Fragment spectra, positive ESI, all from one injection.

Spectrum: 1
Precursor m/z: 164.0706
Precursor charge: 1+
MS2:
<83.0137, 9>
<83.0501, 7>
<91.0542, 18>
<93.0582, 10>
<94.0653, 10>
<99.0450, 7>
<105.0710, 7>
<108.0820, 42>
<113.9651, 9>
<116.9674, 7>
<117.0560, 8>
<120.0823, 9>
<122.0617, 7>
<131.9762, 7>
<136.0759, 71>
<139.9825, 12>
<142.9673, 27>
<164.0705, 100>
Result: Composition C9H10NO2+; not identified further. Confidence 0.99. tR 2.4 min.
Assigned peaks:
- m/z 83.0137 C4H3O2+
- m/z 83.0501 C5H7O+
- m/z 91.0542 C7H7+
- m/z 93.0582 C6H7N+•
- m/z 94.0653 C6H8N+
- m/z 99.0450 C5H7O2+
- m/z 105.0710 C8H9+
- m/z 136.0759 C8H10NO+
- m/z 164.0705 C9H10NO2+ (precursor)

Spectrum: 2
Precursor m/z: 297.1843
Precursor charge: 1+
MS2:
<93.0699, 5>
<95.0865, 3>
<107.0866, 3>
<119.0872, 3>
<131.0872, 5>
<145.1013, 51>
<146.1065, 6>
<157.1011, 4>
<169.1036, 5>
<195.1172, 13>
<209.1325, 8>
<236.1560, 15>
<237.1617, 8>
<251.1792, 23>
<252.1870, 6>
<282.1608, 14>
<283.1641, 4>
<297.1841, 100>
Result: Composition C20H25O2+; not identified further. Confidence 1.00. tR 2.6 min.
Assigned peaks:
- m/z 93.0699 C7H9+
- m/z 95.0865 C7H11+
- m/z 107.0866 C8H11+
- m/z 145.1013 C11H13+
- m/z 157.1011 C12H13+
- m/z 195.1172 C15H15+
- m/z 209.1325 C16H17+
- m/z 236.1560 C18H20+•
- m/z 251.1792 C19H23+
- m/z 252.1870 C19H24+•
- m/z 282.1608 C19H22O2+•
- m/z 297.1841 C20H25O2+ (precursor)

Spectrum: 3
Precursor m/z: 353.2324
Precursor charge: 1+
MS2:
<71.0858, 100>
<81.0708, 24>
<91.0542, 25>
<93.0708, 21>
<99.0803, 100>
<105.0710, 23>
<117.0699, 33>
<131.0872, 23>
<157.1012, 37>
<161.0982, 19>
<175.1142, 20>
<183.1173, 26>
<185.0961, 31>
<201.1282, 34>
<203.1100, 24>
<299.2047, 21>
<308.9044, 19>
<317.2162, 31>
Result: C20H33O5+; most likely C20H32O5 as [M+H]+. No structure assigned. Confidence 0.81. tR 2.5 min.
Ranked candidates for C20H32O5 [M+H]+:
- 13,14-dihydro-15-keto Prostaglandin E2, CCCCCC(=O)CCC1C(O)CC(=O)C1CC=CCCCC(=O)O (0.30)
- none of these (0.70)
Assigned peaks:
- m/z 71.0858 C5H11+
- m/z 81.0708 C6H9+
- m/z 91.0542 C7H7+
- m/z 93.0708 C7H9+
- m/z 99.0803 C6H11O+
- m/z 105.0710 C8H9+
- m/z 117.0699 C9H9+
- m/z 157.1012 C12H13+
- m/z 183.1173 C14H15+
- m/z 185.0961 C13H13O+

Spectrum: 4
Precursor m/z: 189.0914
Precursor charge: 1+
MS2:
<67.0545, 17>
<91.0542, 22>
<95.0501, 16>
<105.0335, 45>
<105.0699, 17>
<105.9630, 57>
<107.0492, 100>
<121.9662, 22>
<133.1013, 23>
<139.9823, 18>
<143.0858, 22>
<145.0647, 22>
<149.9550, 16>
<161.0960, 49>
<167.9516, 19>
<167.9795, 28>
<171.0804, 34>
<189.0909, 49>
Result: Composition C12H13O2+; not identified further. Confidence 0.99. tR 2.5 min.
Assigned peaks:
- m/z 67.0545 C5H7+
- m/z 91.0542 C7H7+
- m/z 95.0501 C6H7O+
- m/z 105.0335 C7H5O+
- m/z 105.0699 C8H9+
- m/z 107.0492 C7H7O+
- m/z 133.1013 C10H13+
- m/z 143.0858 C11H11+
- m/z 145.0647 C10H9O+
- m/z 161.0960 C11H13O+
- m/z 171.0804 C12H11O+
- m/z 189.0909 C12H13O2+ (precursor)

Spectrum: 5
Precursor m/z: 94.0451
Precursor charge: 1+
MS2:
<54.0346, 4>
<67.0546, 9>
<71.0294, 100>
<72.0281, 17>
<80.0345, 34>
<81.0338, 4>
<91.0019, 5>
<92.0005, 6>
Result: Unassigned. tR 2.4 min.

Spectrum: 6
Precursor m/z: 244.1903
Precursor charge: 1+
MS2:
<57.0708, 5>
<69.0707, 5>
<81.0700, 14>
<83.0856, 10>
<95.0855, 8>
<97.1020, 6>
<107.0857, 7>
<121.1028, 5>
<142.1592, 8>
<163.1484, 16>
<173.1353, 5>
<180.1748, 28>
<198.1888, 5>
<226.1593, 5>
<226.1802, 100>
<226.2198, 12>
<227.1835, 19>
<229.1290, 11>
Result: C13H26NO3+; most likely C13H25NO3 as [M+H]+. No structure assigned. Confidence 0.95. tR 2.6 min.
Ranked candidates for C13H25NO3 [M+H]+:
- 13-amino-13-oxotridecanoic acid, NC(=O)CCCCCCCCCCCC(=O)O (in silico) (0.21)
- none of these (0.79)
Assigned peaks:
- m/z 57.0708 C4H9+
- m/z 69.0707 C5H9+
- m/z 81.0700 C6H9+
- m/z 83.0856 C6H11+
- m/z 95.0855 C7H11+
- m/z 97.1020 C7H13+
- m/z 107.0857 C8H11+
- m/z 142.1592 C9H20N+
- m/z 163.1484 C12H19+
- m/z 180.1748 C12H22N+
- m/z 226.1802 C13H24NO2+

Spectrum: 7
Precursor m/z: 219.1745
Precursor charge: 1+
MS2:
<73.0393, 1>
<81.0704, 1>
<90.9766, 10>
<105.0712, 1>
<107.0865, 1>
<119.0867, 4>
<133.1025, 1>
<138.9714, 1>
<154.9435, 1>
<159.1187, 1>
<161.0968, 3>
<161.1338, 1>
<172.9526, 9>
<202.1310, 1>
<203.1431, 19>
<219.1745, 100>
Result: Composition C15H23O+; not identified further. Confidence 0.91. tR 2.5 min.
Ranked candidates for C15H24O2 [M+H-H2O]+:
- 3,5-Di-tert-butyl-4-hydroxybenzyl alcohol, CC(C)(C)c1cc(CO)cc(C(C)(C)C)c1O (0.20)
- 2,6-di-tert-butyl-4-methoxyphenol, COc1cc(C(C)(C)C)c(O)c(C(C)(C)C)c1 (0.05)
- none of these (0.75)
Assigned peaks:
- m/z 81.0704 C6H9+
- m/z 107.0865 C8H11+
- m/z 119.0867 C9H11+
- m/z 161.0968 C11H13O+
- m/z 203.1431 C14H19O+
- m/z 219.1745 C15H23O+ (precursor)

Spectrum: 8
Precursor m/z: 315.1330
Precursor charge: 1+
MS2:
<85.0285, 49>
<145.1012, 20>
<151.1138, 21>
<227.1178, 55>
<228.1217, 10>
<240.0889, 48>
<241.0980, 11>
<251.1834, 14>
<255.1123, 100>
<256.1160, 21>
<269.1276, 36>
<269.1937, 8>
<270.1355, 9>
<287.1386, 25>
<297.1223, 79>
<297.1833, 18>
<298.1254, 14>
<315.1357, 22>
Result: C17H19N2O4+; most likely C17H18N2O4 as [M+H]+. No structure assigned. Confidence 0.94. tR 2.5 min.
Assigned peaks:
- m/z 85.0285 C4H5O2+
- m/z 145.1012 C11H13+
- m/z 227.1178 C14H15N2O+
- m/z 240.0889 C14H12N2O2+•
- m/z 241.0980 C14H13N2O2+
- m/z 255.1123 C15H15N2O2+
- m/z 269.1276 C16H17N2O2+
- m/z 287.1386 C16H19N2O3+
- m/z 297.1223 C17H17N2O3+
- m/z 315.1357 C17H19N2O4+ (precursor)

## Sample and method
Organism: Mus musculus
Instrument: Q-Exactive
Study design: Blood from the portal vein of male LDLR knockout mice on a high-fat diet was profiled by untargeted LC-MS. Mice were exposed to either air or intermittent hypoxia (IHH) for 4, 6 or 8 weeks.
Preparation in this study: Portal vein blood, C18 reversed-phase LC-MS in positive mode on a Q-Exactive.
Time: 8 weeks
Method: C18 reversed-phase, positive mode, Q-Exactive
Medium: high-fat diet
Material: portal vein blood
Genotype: LDLR knockout
Latitude and longitude as deposited: 32.84 N, 117.26 W
Treatment: air (control)
Data set: Mouse Blood Metabolites
MassIVE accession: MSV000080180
